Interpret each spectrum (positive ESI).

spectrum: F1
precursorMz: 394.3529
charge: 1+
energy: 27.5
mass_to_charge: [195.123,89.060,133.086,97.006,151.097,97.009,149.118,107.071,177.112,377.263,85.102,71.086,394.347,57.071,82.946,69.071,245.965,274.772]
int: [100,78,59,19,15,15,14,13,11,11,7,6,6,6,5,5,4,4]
assignment: ["C8H19O5+",null,null,null,"C6H15O4+",null,"C7H17O3+","C4H11O3+",null,null,"C6H13+","C5H11+",null,"C4H9+",null,"C5H9+",null,null]
ID: C21H48NO5+; most likely C21H44O5 as [M+NH4]+. No structure assigned. Likely class: Organooxygen compounds. Eluted at 1065 s.
Candidates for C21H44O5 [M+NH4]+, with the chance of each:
2-[2-[2-(2-tridecoxyethoxy)ethoxy]ethoxy]ethanol, CCCCCCCCCCCCCOCCOCCOCCOCCO, p=0.13
2-[2-[2-(2-tridecan-7-yloxyethoxy)ethoxy]ethoxy]ethanol, CCCCCCC(CCCCCC)OCCOCCOCCOCCO, p=0.06
CCCCCCCCCCCC(C)OCCOCCOCCOCCO (in silico), p=0.04
something else, p=0.77

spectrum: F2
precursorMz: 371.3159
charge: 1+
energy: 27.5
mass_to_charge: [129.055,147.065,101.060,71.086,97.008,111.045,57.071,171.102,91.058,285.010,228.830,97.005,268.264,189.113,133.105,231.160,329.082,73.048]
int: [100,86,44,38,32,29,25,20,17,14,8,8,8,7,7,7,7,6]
assignment: ["C6H9O3+","C6H11O4+","C5H9O2+","C5H11+",null,"C6H7O2+","C4H9+",null,null,null,null,null,null,null,null,null,null,null]
ID: Tentative: Di(2-ethylhexyl) adipate (C22H42O4, [M+H]+), C(CCC)C(CC)COC(=O)CCCCC(=O)OCC(CC)CCCC, or a close isomer. Eluted at 1065 s.

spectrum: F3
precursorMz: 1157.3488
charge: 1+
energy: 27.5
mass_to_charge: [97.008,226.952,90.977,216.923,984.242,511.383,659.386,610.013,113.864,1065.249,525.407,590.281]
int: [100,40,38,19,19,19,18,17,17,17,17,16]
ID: No confident match or formula. Eluted at 1066 s.

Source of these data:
Organism: Homo sapiens
MS platform: Thermo Q Exactive Orbitrap
Time: day 19
Material: Adipocyte spheroids
Treatment: adipogenic differentiation cocktail
Strain: TERT-hWA
Extract: hexane phase
Method: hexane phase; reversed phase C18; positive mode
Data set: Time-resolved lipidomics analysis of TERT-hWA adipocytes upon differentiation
